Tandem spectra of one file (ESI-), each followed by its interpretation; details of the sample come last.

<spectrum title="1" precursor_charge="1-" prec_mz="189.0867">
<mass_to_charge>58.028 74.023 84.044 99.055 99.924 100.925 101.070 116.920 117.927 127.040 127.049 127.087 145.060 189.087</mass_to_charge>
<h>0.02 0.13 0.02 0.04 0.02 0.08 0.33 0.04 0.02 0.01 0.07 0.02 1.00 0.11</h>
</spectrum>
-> The ion is C7H13N2O4-. Class: Carboxylic acids and derivatives. Confidence 1.00. Retention time: 8.8 min. CE 30.
Peak assignments: 74.023 C2H4NO2-; 99.055 C4H7N2O- (C3H6O3 lost); 101.070 C4H9N2O- (C3H4O3 lost); 127.049 C5H7N2O2- (C2H6O2 lost); 145.060 C5H9N2O3- (C2H4O lost); 189.087 precursor

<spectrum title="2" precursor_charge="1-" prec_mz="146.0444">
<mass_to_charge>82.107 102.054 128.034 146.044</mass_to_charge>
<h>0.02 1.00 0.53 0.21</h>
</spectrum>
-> Likely formula C5H9NO4 ([M-H]-, ion C5H8NO4-). Confidence 0.96. Retention time: 8.9 min. CE 30.
Peak assignments: 102.054 C4H8NO2- (CO2 lost); 128.034 C5H6NO3- (H2O lost); 146.044 precursor
Candidates for C5H9NO4 [M-H]-, with the chance of each: glutamic acid, NC(CCC(=O)O)C(=O)O: 0.47; threo-beta-Methylaspartic acid, CC(C(=O)O)C(N)C(=O)O: 0.12; 3-Aminopentanedioic acid, NC(CC(=O)O)CC(=O)O: 0.09; not listed: 0.32

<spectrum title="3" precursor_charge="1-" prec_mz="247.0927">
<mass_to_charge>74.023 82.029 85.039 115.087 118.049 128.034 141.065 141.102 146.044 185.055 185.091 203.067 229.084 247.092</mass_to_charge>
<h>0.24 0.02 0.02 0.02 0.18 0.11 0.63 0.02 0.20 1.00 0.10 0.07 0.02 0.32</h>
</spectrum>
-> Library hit: Glu-Thr; C9H16N2O6; [M-H]-; CC(O)C(NC(=O)C(N)CCC(=O)O)C(=O)O. Belongs to Carboxylic acids and derivatives. Retention time: 9.2 min. CE 30.
Peak assignments: 74.023 C2H4NO2- glycinate; 82.029 C4H4NO-; 85.039 C3H5N2O-; 115.087 C5H11N2O-; 118.049 C4H8NO3- (piece *NC(C(=O)O)C(C)O); 128.034 C5H6NO3- (piece *C(=O)C(N)CCC(=O)O); 141.065 C6H9N2O2-; 141.102 C7H13N2O-; 146.044 C5H8NO4- (piece *C(=O)NC(C(=O)O)C(C)O); 185.055 C7H9N2O4- (C2H6O2 lost); 185.091 C8H13N2O3- (CH2O3 lost); 203.067 C7H11N2O5- (C2H4O lost); 247.092 precursor

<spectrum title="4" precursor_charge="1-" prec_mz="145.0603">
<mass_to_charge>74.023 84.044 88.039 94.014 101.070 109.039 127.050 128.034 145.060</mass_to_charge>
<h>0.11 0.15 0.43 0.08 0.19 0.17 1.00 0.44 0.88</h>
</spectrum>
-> [M-H]- of Glutamine (C5H10N2O3); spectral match. N=C(O)CCC(N)C(=O)O No standard was run, so an isomer is possible. Compound class: Carboxylic acids and derivatives. Possibly an in-source product of scan 1. Retention time: 8.7 min. CE 30.
Peak assignments: 74.023 C2H4NO2- glycinate; 84.044 C4H6NO- (CH3NO2 lost); 101.070 C4H9N2O- (CO2 lost); 109.039 C5H5N2O- (2 H2O lost); 127.050 C5H7N2O2- (H2O lost); 128.034 C5H6NO3- (NH3 lost); 145.060 precursor

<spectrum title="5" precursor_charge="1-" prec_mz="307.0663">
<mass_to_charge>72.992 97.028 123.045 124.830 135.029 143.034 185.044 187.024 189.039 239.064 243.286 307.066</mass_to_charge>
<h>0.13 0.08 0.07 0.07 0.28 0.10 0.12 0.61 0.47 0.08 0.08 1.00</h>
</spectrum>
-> The ion is C11H15O10-. This ion alone may not settle the call. Confidence 0.97. Retention time: 8.8 min. CE 30.
Peak assignments: 72.992 C2HO3-; 97.028 C5H5O2-; 123.045 C7H7O2-; 135.029 C4H7O5-; 143.034 C6H7O4-; 185.044 C8H9O5-; 187.024 C7H7O6-; 189.039 C7H9O6-; 307.066 precursor

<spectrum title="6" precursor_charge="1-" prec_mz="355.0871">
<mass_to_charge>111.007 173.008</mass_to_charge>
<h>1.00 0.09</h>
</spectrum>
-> Likely formula C12H20O12 ([M-H]-, ion C12H19O12-). Class: Carboxylic acids and derivatives. Confidence 1.00. Retention time: 9.0 min. CE 30.
Peak assignments: 111.007 C5H3O3-; 173.008 C6H5O6-
Candidates for C12H20O12 [M-H]-, with the chance of each: O=C(O)CC(O)(CC(=O)OCC(O)C(O)C(O)C(O)CO)C(=O)O: 0.26; O=C(O)CC(O)(CC(=O)OC(C(O)CO)C(O)C(O)CO)C(=O)O: 0.07; not listed: 0.67

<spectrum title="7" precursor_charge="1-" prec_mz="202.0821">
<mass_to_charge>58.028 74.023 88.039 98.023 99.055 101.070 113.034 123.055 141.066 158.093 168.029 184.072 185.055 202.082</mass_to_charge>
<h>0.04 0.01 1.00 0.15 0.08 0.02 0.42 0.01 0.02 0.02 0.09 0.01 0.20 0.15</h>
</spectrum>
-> The ion is C7H12N3O4-. May be an in-source fragment. Confidence 0.94. Retention time: 9.0 min. CE 30.
Peak assignments: 88.039 C3H6NO2-; 98.023 C4H4NO2-; 99.055 C4H7N2O-; 113.034 C4H5N2O2- (C3H7NO2 lost); 185.055 C7H9N2O4- (NH3 lost); 202.082 precursor

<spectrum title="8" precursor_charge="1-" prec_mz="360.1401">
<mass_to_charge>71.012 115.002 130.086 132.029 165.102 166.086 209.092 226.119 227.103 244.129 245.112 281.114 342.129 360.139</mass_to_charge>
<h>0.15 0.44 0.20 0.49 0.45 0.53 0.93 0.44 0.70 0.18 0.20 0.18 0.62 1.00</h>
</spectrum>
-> Likely formula C14H23N3O8 ([M-H]-, ion C14H22N3O8-). Class: Polypeptides. Confidence 1.00. Retention time: 8.6 min. CE 30.
Peak assignments: 71.012 C3H3O2-; 115.002 C4H3O4-; 130.086 C6H12NO2-; 132.029 C4H6NO4-; 165.102 C9H13N2O-; 166.086 C9H12NO2-; 209.092 C10H13N2O3-; 226.119 C10H16N3O3-; 227.103 C10H15N2O4-; 244.129 C10H18N3O4-; 245.112 C10H17N2O5-; 281.114 C13H17N2O5- (CH5NO3 lost); 342.129 C14H20N3O7- (H2O lost); 360.139 precursor

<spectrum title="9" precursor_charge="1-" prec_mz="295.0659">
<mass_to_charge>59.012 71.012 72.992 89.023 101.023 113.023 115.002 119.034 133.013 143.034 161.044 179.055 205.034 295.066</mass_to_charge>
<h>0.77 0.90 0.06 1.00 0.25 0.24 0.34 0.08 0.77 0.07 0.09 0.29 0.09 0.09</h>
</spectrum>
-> The ion is C10H15O10-. Confidence 1.00. Retention time: 9.0 min. CE 30.
Peak assignments: 59.012 C2H3O2-; 71.012 C3H3O2-; 72.992 C2HO3-; 89.023 C3H5O3-; 101.023 C4H5O3-; 113.023 C5H5O3-; 115.002 C4H3O4-; 119.034 C4H7O4-; 133.013 C4H5O5-; 143.034 C6H7O4-; 161.044 C6H9O5-; 179.055 C6H11O6-; 205.034 C7H9O7- (C3H6O3 lost); 295.066 precursor

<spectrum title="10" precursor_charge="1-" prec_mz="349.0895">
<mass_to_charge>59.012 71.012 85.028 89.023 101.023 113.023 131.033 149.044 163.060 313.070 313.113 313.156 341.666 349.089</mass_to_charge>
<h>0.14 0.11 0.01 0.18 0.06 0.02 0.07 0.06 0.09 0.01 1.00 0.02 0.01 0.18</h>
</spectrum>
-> Level 3: related to the [M+Cl]- ion of maltitol, OCC(O)C(O)C(OC1OC(CO)C(O)C(O)C1O)C(O)CO, with -CH2O (-30.0106 Da). (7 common, 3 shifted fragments) So [M+Cl]- of C11H22O10. The formula is firmer than the structure. Retention time: 8.5 min. CE 30.
Peak assignments: 59.012 C2H3O2-; 71.012 C3H3O2-; 85.028 C4H5O2-; 89.023 C3H5O3-; 101.023 C4H5O3-; 113.023 C5H5O3-; 131.033 C5H7O4-; 149.044 C5H9O5-; 163.060 C6H11O5-; 313.113 C11H21O10- (HCl lost); 349.089 precursor

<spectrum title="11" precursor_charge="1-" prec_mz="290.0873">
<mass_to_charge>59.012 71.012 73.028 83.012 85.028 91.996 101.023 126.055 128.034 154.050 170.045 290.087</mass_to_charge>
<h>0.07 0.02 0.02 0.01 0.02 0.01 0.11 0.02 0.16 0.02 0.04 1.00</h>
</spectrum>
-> Likely formula C11H17NO8 ([M-H]-, ion C11H16NO8-). Confidence 0.97. Retention time: 8.7 min. CE 30.
Peak assignments: 59.012 C2H3O2-; 71.012 C3H3O2-; 73.028 C3H5O2-; 83.012 C4H3O2-; 85.028 C4H5O2-; 91.996 CH2NO4-; 101.023 C4H5O3-; 126.055 C6H8NO2-; 128.034 C5H6NO3-; 154.050 C7H8NO3-; 170.045 C7H8NO4-; 290.087 precursor
Candidates for C11H17NO8 [M-H]-, with the chance of each: O=C(O)C1CCC(=O)N1C1OC(CO)C(O)C(O)C1O (in silico): 0.12; N-Fructosyl pyroglutamate, O=C(O)C1CCC(=O)N1CC1(O)OC(CO)C(O)C1O: 0.08; O=C(O)C1CCC(=O)N1CC1(O)OCC(O)C(O)C1O: 0.06; O=C(O)C1CCC(=O)N1C1(CO)OC(CO)C(O)C1O: 0.05; not listed: 0.69

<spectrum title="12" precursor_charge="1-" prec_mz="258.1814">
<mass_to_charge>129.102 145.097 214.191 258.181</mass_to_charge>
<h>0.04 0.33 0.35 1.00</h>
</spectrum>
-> Likely formula C12H25N3O3 ([M-H]-, ion C12H24N3O3-). Class: Carboxylic acids and derivatives. Confidence 0.99. Retention time: 9.2 min. CE 30.
Peak assignments: 129.102 C6H13N2O-; 145.097 C6H13N2O2-; 214.191 C11H24N3O- (CO2 lost); 258.181 precursor
Candidates for C12H25N3O3 [M-H]-, with the chance of each: isoleucyl-lysine, CCC(C)C(N)C(=O)NC(CCCCN)C(=O)O: 0.19; leucyllysine, CC(C)CC(N)C(=O)NC(CCCCN)C(=O)O: 0.12; 2-amino-6-(6-aminohexanoylamino)hexanoic acid, NCCCCCC(=O)NCCCCC(N)C(=O)O: 0.04; not listed: 0.65

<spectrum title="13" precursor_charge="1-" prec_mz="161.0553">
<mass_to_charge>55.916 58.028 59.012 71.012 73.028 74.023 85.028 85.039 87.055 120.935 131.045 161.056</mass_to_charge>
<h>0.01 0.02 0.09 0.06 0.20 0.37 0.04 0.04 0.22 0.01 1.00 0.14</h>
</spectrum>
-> [M-H]- of Serylglycine (C5H10N2O4); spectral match. NC(CO)C(=O)NCC(=O)O. Compound class: Organic acids and derivatives / Carboxylic acids and derivatives. Retention time: 9.3 min. CE 30.
Peak assignments: 58.028 C2H4NO-; 74.023 C2H4NO2- glycinate; 85.039 C3H5N2O- (C2H4O3 lost); 87.055 C3H7N2O- (C2H2O3 lost); 131.045 C4H7N2O3- (CH2O lost); 161.056 precursor

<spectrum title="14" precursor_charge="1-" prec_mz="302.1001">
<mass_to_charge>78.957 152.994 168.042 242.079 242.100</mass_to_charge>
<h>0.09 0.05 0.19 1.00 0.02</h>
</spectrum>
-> The ion is C9H21NO8P-. Class: Organic phosphoric acids and derivatives. Confidence 1.00. Retention time: 8.7 min. CE 30.
Peak assignments: 78.957 O3P-; 152.994 C3H6O5P-; 168.042 C4H11NO4P-; 242.079 C7H17NO6P- (C2H4O2 lost)
Candidates, with the chance of each: Glycero-3-phosphocholine, C[N+](C)(C)CCOP(=O)([O-])OCC(O)CO as [M+HCOO]-: 0.28; CN(C)CCOP(=O)(O)OCC(O)CO as [M+CH3COO]-: 0.09; beta-glycerylphosphocholine, C[N+](C)(C)CCOP(=O)([O-])OC(CO)CO as [M+HCOO]-: 0.05; not listed: 0.58

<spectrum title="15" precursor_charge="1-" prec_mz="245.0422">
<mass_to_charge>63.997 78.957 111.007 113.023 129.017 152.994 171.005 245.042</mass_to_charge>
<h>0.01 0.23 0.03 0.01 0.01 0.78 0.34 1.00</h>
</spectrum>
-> The ion is C6H14O8P-. Confidence 1.00. Retention time: 8.7 min. CE 30.
Peak assignments: 78.957 O3P-; 152.994 C3H6O5P- (C3H8O3 lost); 171.005 C3H8O6P- (C3H6O2 lost); 245.042 precursor

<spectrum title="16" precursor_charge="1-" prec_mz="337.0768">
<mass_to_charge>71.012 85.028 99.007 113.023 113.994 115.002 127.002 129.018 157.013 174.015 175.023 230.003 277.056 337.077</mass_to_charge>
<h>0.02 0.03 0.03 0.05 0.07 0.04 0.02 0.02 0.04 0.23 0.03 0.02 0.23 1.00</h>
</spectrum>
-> Tentative: ascorbyl glucoside (C12H18O11, [M-H]-), O=C1OC(C(O)CO)C(O)=C1OC1OC(CO)C(O)C(O)C1O, or a close isomer. Compound class: Lipids and lipid-like molecules > Fatty Acyls. Retention time: 8.7 min. CE 30.
Peak assignments: 71.012 C3H3O2-; 85.028 C4H5O2-; 99.007 C4H3O3-; 113.023 C5H5O3-; 115.002 C4H3O4-; 127.002 C5H3O4-; 129.018 C5H5O4-; 157.013 C6H5O5-; 277.056 C10H13O9- (C2H4O2 lost); 337.077 precursor

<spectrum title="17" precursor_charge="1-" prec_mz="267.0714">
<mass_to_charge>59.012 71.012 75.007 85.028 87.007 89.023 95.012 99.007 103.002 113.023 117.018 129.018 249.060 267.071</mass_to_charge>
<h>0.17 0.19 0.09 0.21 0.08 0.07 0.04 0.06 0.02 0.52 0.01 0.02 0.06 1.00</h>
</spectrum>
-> Likely formula C9H16O9 ([M-H]-, ion C9H15O9-). Confidence 0.99. Retention time: 9.2 min. CE 30.
Peak assignments: 59.012 C2H3O2-; 71.012 C3H3O2-; 75.007 C2H3O3-; 85.028 C4H5O2-; 87.007 C3H3O3-; 89.023 C3H5O3-; 95.012 C5H3O2-; 99.007 C4H3O3-; 113.023 C5H5O3-; 129.018 C5H5O4-; 249.060 C9H13O8- (H2O lost); 267.071 precursor
Candidates for C9H16O9 [M-H]-, with the chance of each: O=C(O)C1OC(OCC(O)CO)C(O)C(O)C1O (in silico): 0.06; O=C(O)C1OC(C(O)C(O)CO)C(O)C(O)C1O: 0.05; O=C(O)C1OC(OC(CO)CO)C(O)C(O)C1O (in silico): 0.04; not listed: 0.85

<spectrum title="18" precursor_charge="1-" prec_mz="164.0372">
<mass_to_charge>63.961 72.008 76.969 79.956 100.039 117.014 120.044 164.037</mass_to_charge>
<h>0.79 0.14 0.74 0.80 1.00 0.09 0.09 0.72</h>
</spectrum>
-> C5H11NO3S, seen as [M-H]-. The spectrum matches Methionine sulfoxide, CS(=O)CCC(N)C(=O)O (MSI level 2). Isomers are not excluded. Compound class: Organic acids and derivatives / Carboxylic acids and derivatives. Retention time: 8.7 min. CE 30.
Peak assignments: 72.008 C2H2NO2- (C3H8OS lost); 76.969 CHO2S- (C4H9NO lost); 100.039 C4H6NO2- (piece *CCC(N)C(=O)O); 164.037 precursor

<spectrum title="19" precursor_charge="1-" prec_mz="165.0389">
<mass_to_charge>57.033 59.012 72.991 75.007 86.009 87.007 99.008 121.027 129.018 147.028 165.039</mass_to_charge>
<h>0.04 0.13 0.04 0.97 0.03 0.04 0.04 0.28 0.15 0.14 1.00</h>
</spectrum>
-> The ion is C5H9O6-. Class: Organooxygen compounds. Confidence 1.00. Retention time: 9.0 min. CE 30.
Peak assignments: 57.033 C3H5O-; 59.012 C2H3O2-; 75.007 C2H3O3- (C3H6O3 lost); 129.018 C5H5O4- (2 H2O lost); 147.028 C5H7O5- (H2O lost); 165.039 precursor

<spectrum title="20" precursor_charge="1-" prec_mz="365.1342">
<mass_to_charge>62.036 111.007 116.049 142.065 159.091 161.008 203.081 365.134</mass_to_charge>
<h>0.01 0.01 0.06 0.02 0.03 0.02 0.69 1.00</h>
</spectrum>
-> Likely formula C17H22N2O7 ([M-H]-, ion C17H21N2O7-). Class: Carboxylic acids and derivatives. Confidence 0.95. Retention time: 8.7 min. CE 30.
Peak assignments: 116.049 C8H6N-; 159.091 C10H11N2-; 203.081 C11H11N2O2-; 365.134 precursor
Candidates for C17H22N2O7 [M-H]-, with the chance of each: 1-beta-D-Glucopyranosyl-L-tryptophan, NC(Cc1cn(C2OC(CO)C(O)C(O)C2O)c2ccccc12)C(=O)O: 0.07; N-(1-Deoxy-1-fructosyl)tryptophan, O=C(O)C(Cc1c[nH]c2ccccc12)NCC1(O)OC(CO)C(O)C1O: 0.05; NC(Cc1c[nH]c2ccccc12)C(=O)OCC1OC(O)C(O)C(O)C1O: 0.05; NC(Cc1c[nH]c2ccccc12)C(=O)OCC1OC(O)(CO)C(O)C1O: 0.03; NC(Cc1c[nH]c2ccccc12)C(=O)OC1C(O)OC(CO)C(O)C1O: 0.03; not listed: 0.77

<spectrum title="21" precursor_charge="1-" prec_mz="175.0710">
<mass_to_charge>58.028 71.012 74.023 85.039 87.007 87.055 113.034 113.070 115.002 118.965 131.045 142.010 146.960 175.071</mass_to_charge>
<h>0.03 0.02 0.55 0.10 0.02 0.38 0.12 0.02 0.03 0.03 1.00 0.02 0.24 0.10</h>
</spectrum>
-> Likely formula C6H12N2O4 ([M-H]-, ion C6H11N2O4-). Class: Carboxylic acids and derivatives. Confidence 1.00. Retention time: 9.1 min. CE 30.
Peak assignments: 74.023 C2H4NO2-; 85.039 C3H5N2O- (C3H6O3 lost); 87.055 C3H7N2O- (C3H4O3 lost); 113.034 C4H5N2O2- (C2H6O2 lost); 131.045 C4H7N2O3- (C2H4O lost); 175.071 precursor
Candidates for C6H12N2O4 [M-H]-, with the chance of each: H-Thr-Gly-OH, CC(O)C(N)C(=O)NCC(=O)O: 0.49; Glycyl-dl-threonine, CC(O)C(NC(=O)CN)C(=O)O: 0.23; not listed: 0.28

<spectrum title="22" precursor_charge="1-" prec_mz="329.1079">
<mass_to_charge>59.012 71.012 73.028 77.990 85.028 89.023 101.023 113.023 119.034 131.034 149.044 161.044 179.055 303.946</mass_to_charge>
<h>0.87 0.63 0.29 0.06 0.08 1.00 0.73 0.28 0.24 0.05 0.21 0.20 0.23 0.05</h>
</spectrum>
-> The ion is C11H21O11-. Confidence 0.99. Retention time: 9.1 min. CE 30.
Peak assignments: 59.012 C2H3O2-; 71.012 C3H3O2-; 73.028 C3H5O2-; 85.028 C4H5O2-; 89.023 C3H5O3-; 101.023 C4H5O3-; 113.023 C5H5O3-; 119.034 C4H7O4-; 131.034 C5H7O4-; 149.044 C5H9O5-; 161.044 C6H9O5-; 179.055 C6H11O6-

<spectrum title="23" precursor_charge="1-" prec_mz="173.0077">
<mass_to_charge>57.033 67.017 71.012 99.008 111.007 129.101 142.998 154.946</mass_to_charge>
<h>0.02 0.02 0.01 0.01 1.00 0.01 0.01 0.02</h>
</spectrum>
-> Likely formula C6H6O6 ([M-H]-, ion C6H5O6-). Confidence 0.91. Retention time: 9.0 min. CE 30.
Peak assignments: 111.007 C5H3O3- (CH2O3 lost)
Candidates, with the chance of each: 5-oxooxolane-2,3-dicarboxylic acid, O=C1CC(C(=O)O)C(C(=O)O)O1 as [M-H]-: 0.15; Citric acid, O=C(O)CC(O)(CC(=O)O)C(=O)O as [M-H-H2O]-: 0.12; O=C1OC2C(O)C(=O)OC2C1O as [M-H]-: 0.06; 7,8-dihydroxy-2,5-dioxabicyclo[2.2.2]octane-3,6-dione, O=C1OC2C(=O)OC1C(O)C2O as [M-H]-: 0.06; 3-(carboxymethyl)-4-oxooxetane-2-carboxylic acid, O=C(O)CC1C(=O)OC1C(=O)O as [M-H]-: 0.05; not listed: 0.56

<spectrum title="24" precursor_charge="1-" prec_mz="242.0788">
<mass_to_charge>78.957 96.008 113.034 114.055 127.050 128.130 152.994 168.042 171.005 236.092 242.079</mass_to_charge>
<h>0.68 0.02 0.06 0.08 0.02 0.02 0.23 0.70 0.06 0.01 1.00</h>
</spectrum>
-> The ion is C7H17NO6P-. Confidence 1.00. Retention time: 8.7 min. CE 30.
Peak assignments: 78.957 O3P-; 114.055 C5H8NO2-; 152.994 C3H6O5P- (C4H11NO lost); 168.042 C4H11NO4P- (C3H6O2 lost); 171.005 C3H8O6P- (C4H9N lost); 242.079 precursor

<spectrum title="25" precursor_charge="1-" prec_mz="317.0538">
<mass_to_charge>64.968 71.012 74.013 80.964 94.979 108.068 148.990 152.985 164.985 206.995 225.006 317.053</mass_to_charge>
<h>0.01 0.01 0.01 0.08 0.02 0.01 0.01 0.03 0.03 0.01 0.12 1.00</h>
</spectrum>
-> Likely formula C9H18O10S ([M-H]-, ion C9H17O10S-). Confidence 0.98. Retention time: 9.1 min. CE 30.
Peak assignments: 64.968 HO2S-; 71.012 C3H3O2-; 80.964 HO3S-; 94.979 CH3O3S-; 148.990 C4H5O4S-; 152.985 C3H5O5S-; 164.985 C4H5O5S-; 206.995 C6H7O6S-; 225.006 C6H9O7S- (C3H8O3 lost); 317.053 precursor
Candidates for C9H18O10S [M-H]-, with the chance of each: O=S(=O)(O)CC1OC(OCC(O)CO)C(O)C(O)C1O: 0.44; O=S(=O)(O)CC1OC(OC(CO)CO)C(O)C(O)C1O: 0.19; not listed: 0.37

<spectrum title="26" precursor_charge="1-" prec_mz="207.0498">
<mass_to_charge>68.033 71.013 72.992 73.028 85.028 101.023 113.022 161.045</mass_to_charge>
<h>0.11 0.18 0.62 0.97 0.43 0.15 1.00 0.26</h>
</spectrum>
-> The ion is C7H11O7-. Confidence 0.99. Retention time: 8.5 min. CE 30.
Peak assignments: 71.013 C3H3O2-; 72.992 C2HO3-; 73.028 C3H5O2-; 85.028 C4H5O2-; 101.023 C4H5O3-; 113.022 C5H5O3- (C2H6O4 lost); 161.045 C6H9O5- (CH2O2 lost)

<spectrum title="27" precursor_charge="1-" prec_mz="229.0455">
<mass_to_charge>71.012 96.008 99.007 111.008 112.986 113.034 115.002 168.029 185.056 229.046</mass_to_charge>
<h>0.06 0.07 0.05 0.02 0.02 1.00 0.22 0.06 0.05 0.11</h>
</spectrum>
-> The ion is C8H9N2O6-. Class: Carboxylic acids and derivatives. Confidence 0.99. Retention time: 8.5 min. CE 30.
Peak assignments: 71.012 C3H3O2-; 96.008 C4H2NO2-; 99.007 C4H3O3-; 113.034 C4H5N2O2-; 115.002 C4H3O4-; 168.029 C7H6NO4- (CH3NO2 lost); 185.056 C7H9N2O4- (CO2 lost); 229.046 precursor

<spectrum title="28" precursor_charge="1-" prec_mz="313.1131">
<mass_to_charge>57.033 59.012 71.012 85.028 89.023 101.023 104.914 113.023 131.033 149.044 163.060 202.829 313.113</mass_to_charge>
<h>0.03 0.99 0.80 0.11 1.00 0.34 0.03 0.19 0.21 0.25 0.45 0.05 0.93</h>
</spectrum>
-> The ion is C11H21O10-. Confidence 1.00. Retention time: 8.5 min. CE 30.
Peak assignments: 59.012 C2H3O2-; 71.012 C3H3O2-; 85.028 C4H5O2-; 89.023 C3H5O3-; 101.023 C4H5O3-; 113.023 C5H5O3-; 131.033 C5H7O4-; 149.044 C5H9O5-; 163.060 C6H11O5-; 313.113 precursor

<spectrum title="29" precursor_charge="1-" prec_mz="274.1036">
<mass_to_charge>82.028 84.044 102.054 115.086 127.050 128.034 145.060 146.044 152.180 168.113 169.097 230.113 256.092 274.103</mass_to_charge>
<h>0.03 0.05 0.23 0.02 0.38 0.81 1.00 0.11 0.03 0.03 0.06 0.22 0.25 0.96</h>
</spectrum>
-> The ion is C10H16N3O6-. Class: Carboxylic acids and derivatives. Confidence 1.00. Retention time: 9.3 min. CE 30.
Peak assignments: 84.044 C4H6NO-; 102.054 C4H8NO2-; 127.050 C5H7N2O2-; 128.034 C5H6NO3-; 145.060 C5H9N2O3-; 146.044 C5H8NO4-; 169.097 C8H13N2O2-; 230.113 C9H16N3O4- (CO2 lost); 256.092 C10H14N3O5- (H2O lost); 274.103 precursor

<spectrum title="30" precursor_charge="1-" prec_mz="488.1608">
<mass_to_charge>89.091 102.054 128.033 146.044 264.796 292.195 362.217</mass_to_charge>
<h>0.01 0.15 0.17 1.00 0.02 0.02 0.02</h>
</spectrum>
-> No annotation. Retention time: 8.9 min. CE 30.

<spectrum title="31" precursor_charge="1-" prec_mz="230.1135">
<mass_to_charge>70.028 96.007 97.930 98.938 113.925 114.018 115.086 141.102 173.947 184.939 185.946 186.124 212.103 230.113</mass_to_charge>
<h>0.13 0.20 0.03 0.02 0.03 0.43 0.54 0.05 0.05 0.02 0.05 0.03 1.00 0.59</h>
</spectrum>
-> The ion is C9H16N3O4-. Class: Carboxylic acids and derivatives. Confidence 1.00. Retention time: 8.7 min. CE 30.
Peak assignments: 70.028 C3H4NO-; 96.007 C4H2NO2-; 114.018 C4H4NO3-; 115.086 C5H11N2O-; 141.102 C7H13N2O- (C2H3NO3 lost); 212.103 C9H14N3O3- (H2O lost); 230.113 precursor

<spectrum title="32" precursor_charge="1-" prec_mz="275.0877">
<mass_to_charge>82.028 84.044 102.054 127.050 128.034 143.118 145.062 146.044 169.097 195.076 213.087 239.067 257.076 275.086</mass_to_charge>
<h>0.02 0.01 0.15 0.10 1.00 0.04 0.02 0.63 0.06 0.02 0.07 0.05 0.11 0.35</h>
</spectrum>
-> The ion is C10H15N2O7-. Class: Carboxylic acids and derivatives. Confidence 1.00. Retention time: 9.3 min. CE 30.
Peak assignments: 102.054 C4H8NO2-; 127.050 C5H7N2O2-; 128.034 C5H6NO3-; 146.044 C5H8NO4-; 169.097 C8H13N2O2-; 213.087 C9H13N2O4- (CH2O3 lost); 239.067 C10H11N2O5- (2 H2O lost); 257.076 C10H13N2O6- (H2O lost); 275.086 precursor

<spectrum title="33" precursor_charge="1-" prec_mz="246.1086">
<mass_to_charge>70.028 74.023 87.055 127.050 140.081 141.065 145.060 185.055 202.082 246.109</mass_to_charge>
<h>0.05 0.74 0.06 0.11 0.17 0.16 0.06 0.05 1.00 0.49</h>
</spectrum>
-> Likely formula C9H17N3O5 ([M-H]-, ion C9H16N3O5-). Class: Carboxylic acids and derivatives. Confidence 1.00. Retention time: 9.2 min. CE 30.
Peak assignments: 70.028 C3H4NO-; 74.023 C2H4NO2-; 87.055 C3H7N2O-; 127.050 C5H7N2O2-; 140.081 C6H10N3O-; 141.065 C6H9N2O2-; 145.060 C5H9N2O3-; 185.055 C7H9N2O4- (C2H7NO lost); 202.082 C7H12N3O4- (C2H4O lost); 246.109 precursor

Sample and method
Species: Homo sapiens
Acquired on: Thermo Q Exactive Plus Orbitrap
Run details: time: time point 7; method: HILIC, negative mode; material: jejunum lumen supernatant; factor: Time point 7
Dataset: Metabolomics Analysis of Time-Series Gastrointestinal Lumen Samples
